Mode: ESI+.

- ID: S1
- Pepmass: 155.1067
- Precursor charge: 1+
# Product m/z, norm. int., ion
155.107, 1000, C9H15O2+ precursor
137.096, 191, C9H13O+
113.096, 61, C7H13O+
109.101, 116, C8H13+
109.065, 166, C7H9O+
107.086, 52, C8H11+
99.044, 521, C5H7O2+
97.065, 920, C6H9O+
95.086, 409, C7H11+
95.049, 341, C6H7O+
93.070, 92, C7H9+
85.065, 133, C5H9O+
81.070, 50, C6H9+
79.054, 65, C6H7+
//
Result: The ion is C9H15O2+. Retention 3.0 min.

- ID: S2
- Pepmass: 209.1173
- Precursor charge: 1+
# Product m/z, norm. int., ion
191.106, 183, C12H15O2+
164.107, 129, 
163.112, 145, C11H15O+
163.075, 152, C10H11O2+
151.076, 421, C9H11O2+
149.096, 363, 
145.101, 116, C11H13+
135.081, 119, 
131.086, 148, C10H11+
121.101, 125, 
109.065, 399, C7H9O+
107.086, 184, C8H11+
99.044, 1000, C5H7O2+
81.070, 123, C6H9+
//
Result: The ion is C12H17O3+. Retention 3.0 min.

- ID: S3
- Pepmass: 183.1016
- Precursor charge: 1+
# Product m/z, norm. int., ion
183.102, 255, C10H15O3+ precursor
165.091, 1000, 
147.081, 255, C10H11O+
137.096, 753, C9H13O+
137.060, 264, C8H9O2+
125.060, 650, 
123.080, 605, 
119.086, 290, C9H11+
109.101, 290, C8H13+
109.065, 258, C7H9O+
99.044, 258, C5H7O2+
95.086, 674, C7H11+
95.049, 634, C6H7O+
93.070, 291, C7H9+
//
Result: The ion is C10H15O3+. Retention 3.0 min.

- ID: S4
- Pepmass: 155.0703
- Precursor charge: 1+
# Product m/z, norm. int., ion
155.071, 310, C8H11O3+ precursor
137.096, 193, 
137.060, 171, C8H9O2+
127.075, 163, C7H11O2+
111.044, 566, C6H7O2+
109.065, 707, C7H9O+
99.044, 573, C5H7O2+
97.065, 1000, C6H9O+
95.086, 404, 
95.049, 392, C6H7O+
93.070, 132, C7H9+
85.065, 389, C5H9O+
81.070, 349, C6H9+
79.054, 121, C6H7+
//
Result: The ion is C8H11O3+. May be an in-source fragment. Retention 2.9 min.

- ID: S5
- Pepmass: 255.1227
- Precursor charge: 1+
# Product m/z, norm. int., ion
255.122, 558, C13H19O5+ precursor
237.112, 929, C13H17O4+
219.102, 1000, C13H15O3+
209.117, 339, C12H17O3+
195.102, 880, C11H15O3+
191.107, 772, C12H15O2+
177.091, 730, C11H13O2+
173.096, 375, C12H13O+
149.096, 551, 
125.060, 610, 
109.065, 422, C7H9O+
101.060, 284, C5H9O2+
99.044, 463, C5H7O2+
95.049, 312, C6H7O+
//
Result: The ion is C13H19O5+. Retention 3.1 min.

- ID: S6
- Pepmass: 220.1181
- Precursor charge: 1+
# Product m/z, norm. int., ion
185.117, 231, 
185.081, 1000, C9H13O4+
171.065, 153, C8H11O4+
167.107, 129, 
153.055, 655, C8H9O3+
143.070, 937, C7H11O3+
135.044, 234, C8H7O2+
129.055, 152, C6H9O3+
125.096, 177, C8H13O+
125.060, 392, 
116.107, 566, 
98.097, 389, 
97.065, 152, C6H9O+
81.070, 248, C6H9+
//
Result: The ion is C9H18NO5+. Retention 2.9 min.

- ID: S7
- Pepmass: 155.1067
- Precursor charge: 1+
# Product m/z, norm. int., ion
155.107, 1000, C9H15O2+ precursor
137.096, 184, C9H13O+
137.060, 160, 
127.075, 235, C7H11O2+
111.044, 111, C6H7O2+
109.101, 115, C8H13+
109.065, 301, C7H9O+
99.044, 536, C5H7O2+
97.065, 931, C6H9O+
95.086, 369, C7H11+
95.049, 171, C6H7O+
93.070, 103, C7H9+
85.065, 176, C5H9O+
81.070, 150, C6H9+
//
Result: The ion is C9H15O2+. Retention 2.9 min.

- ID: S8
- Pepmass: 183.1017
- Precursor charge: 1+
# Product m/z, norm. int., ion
183.101, 233, C10H15O3+ precursor
165.091, 698, 
147.081, 216, C10H11O+
137.096, 179, C9H13O+
137.060, 165, C8H9O2+
125.060, 329, 
123.080, 1000, 
119.086, 242, C9H11+
109.065, 312, C7H9O+
99.044, 775, C5H7O2+
97.065, 175, C6H9O+
95.086, 349, C7H11+
95.049, 388, C6H7O+
81.070, 197, C6H9+
//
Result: The ion is C10H15O3+. Retention 2.9 min.

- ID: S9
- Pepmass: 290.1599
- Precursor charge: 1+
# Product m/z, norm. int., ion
273.133, 427, C13H21O6+
255.123, 914, C13H19O5+
237.112, 1000, C13H17O4+
219.102, 459, C13H15O3+
209.117, 514, C12H17O3+
201.091, 139, C13H13O2+
195.102, 312, C11H15O3+
191.107, 371, C12H15O2+
177.091, 172, C11H13O2+
173.096, 180, C12H13O+
167.107, 127, C10H15O2+
125.060, 839, 
113.060, 125, C6H9O2+
99.044, 222, C5H7O2+
//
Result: C13H24NO6+; most likely C13H20O6 as [M+NH4]+. No structure assigned. Retention 3.0 min.

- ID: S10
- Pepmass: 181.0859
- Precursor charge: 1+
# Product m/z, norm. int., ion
181.086, 1000, C10H13O3+ precursor
163.075, 465, C10H11O2+
153.091, 139, 
139.076, 239, 
135.080, 449, 
123.044, 549, C7H7O2+
121.065, 322, C8H9O+
111.081, 126, C7H11O+
107.086, 188, C8H11+
99.044, 205, C5H7O2+
95.049, 284, C6H7O+
93.070, 611, C7H9+
91.054, 109, C7H7+
83.049, 156, C5H7O+
//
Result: The ion is C10H13O3+. Retention 3.0 min.

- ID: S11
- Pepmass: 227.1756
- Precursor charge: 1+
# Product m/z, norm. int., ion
227.175, 449, C12H23N2O2+ precursor
209.165, 301, C12H21N2O+
191.107, 88, 
181.086, 90, 
167.107, 85, C10H15O2+
163.075, 95, 
151.076, 147, 
149.096, 150, 
111.081, 95, C7H11O+
109.065, 184, C7H9O+
107.086, 74, C8H11+
100.112, 1000, C6H14N+
99.044, 118, C5H7O2+
95.049, 99, C6H7O+
//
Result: The ion is C12H23N2O2+. Retention 3.0 min.

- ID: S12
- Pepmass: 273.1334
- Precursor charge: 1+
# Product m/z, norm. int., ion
255.124, 313, 
237.112, 1000, C13H17O4+
219.102, 621, C13H15O3+
209.117, 467, C12H17O3+
195.102, 750, C11H15O3+
191.107, 649, C12H15O2+
177.091, 378, C11H13O2+
173.096, 364, C12H13O+
167.107, 332, C10H15O2+
149.096, 314, 
125.060, 895, 
109.065, 311, C7H9O+
101.060, 354, C5H9O2+
99.044, 555, C5H7O2+
//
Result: The ion is C13H21O6+. Retention 3.1 min.

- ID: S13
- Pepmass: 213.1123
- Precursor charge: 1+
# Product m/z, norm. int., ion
213.112, 375, C11H17O4+ precursor
195.102, 582, C11H15O3+
195.065, 449, 
177.091, 443, C11H13O2+
153.091, 969, 
149.096, 478, 
135.080, 573, 
135.044, 559, C8H7O2+
109.065, 402, C7H9O+
107.086, 622, C8H11+
107.049, 404, C7H7O+
99.044, 1000, C5H7O2+
95.049, 644, C6H7O+
93.070, 624, C7H9+
//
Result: The ion is C11H17O4+. Retention 3.0 min.

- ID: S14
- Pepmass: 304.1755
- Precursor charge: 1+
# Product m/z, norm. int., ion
287.149, 268, C14H23O6+
269.139, 1000, C14H21O5+
269.103, 647, 
251.128, 880, C14H19O4+
251.092, 496, 
233.117, 390, C14H17O3+
223.097, 323, C12H15O4+
205.122, 225, C13H17O2+
191.107, 236, C12H15O2+
181.086, 250, 
153.091, 417, 
125.060, 675, 
99.044, 338, C5H7O2+
95.049, 319, C6H7O+
//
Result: C14H26NO6+; most likely C14H22O6 as [M+NH4]+. No structure assigned. Retention 3.1 min.

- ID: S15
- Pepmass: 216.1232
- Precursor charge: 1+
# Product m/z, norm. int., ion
199.097, 154, C10H15O4+
181.086, 1000, C10H13O3+
163.075, 275, C10H11O2+
153.091, 180, 
139.075, 229, 
135.081, 151, 
123.044, 65, C7H7O2+
121.065, 111, C8H9O+
111.081, 140, C7H11O+
101.060, 333, C5H9O2+
99.044, 258, C5H7O2+
95.049, 105, C6H7O+
93.070, 274, C7H9+
83.049, 85, C5H7O+
//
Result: C10H18NO4+; most likely C10H14O4 as [M+NH4]+. No structure assigned. Retention 3.0 min.
Ranked candidates for C10H14O4 [M+NH4]+: 1-(2-methyl-5-oxooxolan-2-yl)pentane-1,4-dione, CC(=O)CCC(=O)C1(C)CCC(=O)O1: 23% | CC1C2OC3(C)CC(=O)C1CC3(O)O2: 3% | not listed: 74%

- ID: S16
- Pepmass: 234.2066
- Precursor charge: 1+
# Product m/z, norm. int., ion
234.207, 760, C12H28NO3+ precursor
199.096, 172, 
181.086, 286, 
174.149, 1000, C9H20NO2+
163.075, 58, 
156.138, 292, C9H18NO+
153.091, 113, 
139.075, 80, 
135.080, 43, 
116.107, 77, C6H14NO+
111.080, 47, C7H11O+
98.096, 194, C6H12N+
95.049, 45, C6H7O+
//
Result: C12H28NO3+; most likely C12H27NO3 as [M+H]+. No structure assigned. Likely class: Organooxygen compounds. Retention 3.0 min.

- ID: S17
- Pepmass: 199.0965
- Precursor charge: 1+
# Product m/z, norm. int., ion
199.096, 135, C10H15O4+ precursor
181.086, 366, C10H13O3+
163.076, 322, C10H11O2+
153.091, 588, 
139.075, 261, 
135.081, 663, 
121.065, 133, C8H9O+
111.080, 137, C7H11O+
109.065, 214, C7H9O+
107.086, 157, C8H11+
99.044, 122, 
97.065, 86, C6H9O+
95.049, 1000, C6H7O+
93.070, 274, C7H9+
//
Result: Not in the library, but it fragments like Hydroxyphenyllactic acid (O=C(O)C(O)Cc1ccc(O)cc1) offset by +16.0313 = +CH4. 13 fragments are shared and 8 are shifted. Ion C10H15O4+, neutral C10H14O4. The formula is firmer than the structure. Retention 2.9 min.

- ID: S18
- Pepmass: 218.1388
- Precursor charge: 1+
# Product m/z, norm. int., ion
183.102, 492, C10H15O3+
165.091, 1000, 
155.107, 179, C9H15O2+
155.071, 56, C8H11O3+
147.081, 109, C10H11O+
137.096, 352, C9H13O+
125.060, 158, 
123.080, 194, 
119.086, 129, C9H11+
109.101, 86, C8H13+
95.086, 214, C7H11+
95.049, 56, C6H7O+
93.070, 74, C7H9+
81.070, 50, C6H9+
//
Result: The ion is C10H20NO4+. Retention 3.0 min.

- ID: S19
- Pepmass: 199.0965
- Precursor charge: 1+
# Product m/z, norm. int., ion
181.086, 1000, C10H13O3+
163.075, 532, C10H11O2+
153.091, 536, 
139.075, 562, 
135.081, 685, 
121.065, 366, C8H9O+
111.080, 336, C7H11O+
109.065, 258, C7H9O+
107.086, 177, C8H11+
99.044, 295, 
97.065, 225, C6H9O+
95.049, 971, C6H7O+
93.070, 446, C7H9+
79.054, 240, C6H7+
//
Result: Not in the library, but it fragments like 7,8-dihydroxy-3,5,7-trimethyl-8,8a-dihydro-1H-isochromen-6(7H)-one (CC1=CC2=C(C)C(=O)C(C)(O)C(O)C2CO1) offset by -26.0157 = -C2H2. (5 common, 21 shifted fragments) So [M+H]+ of C10H14O4. The link is tentative. Co-elutes with S15, which gives this ion as a fragment: possibly formed in the source. Retention 3.0 min.

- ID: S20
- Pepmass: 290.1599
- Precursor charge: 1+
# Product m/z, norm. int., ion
273.133, 350, C13H21O6+
255.123, 783, C13H19O5+
255.089, 103, 
237.112, 741, C13H17O4+
219.102, 339, C13H15O3+
209.117, 552, C12H17O3+
201.091, 103, C13H13O2+
195.102, 159, C11H15O3+
191.107, 279, C12H15O2+
177.091, 153, C11H13O2+
173.096, 121, C12H13O+
125.060, 1000, 
113.060, 138, C6H9O2+
99.044, 157, C5H7O2+
//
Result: C13H24NO6+; most likely C13H20O6 as [M+NH4]+. No structure assigned. Retention 2.9 min.

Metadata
Source given for the study: environmental samples
Acquired on: Q Exactive
Study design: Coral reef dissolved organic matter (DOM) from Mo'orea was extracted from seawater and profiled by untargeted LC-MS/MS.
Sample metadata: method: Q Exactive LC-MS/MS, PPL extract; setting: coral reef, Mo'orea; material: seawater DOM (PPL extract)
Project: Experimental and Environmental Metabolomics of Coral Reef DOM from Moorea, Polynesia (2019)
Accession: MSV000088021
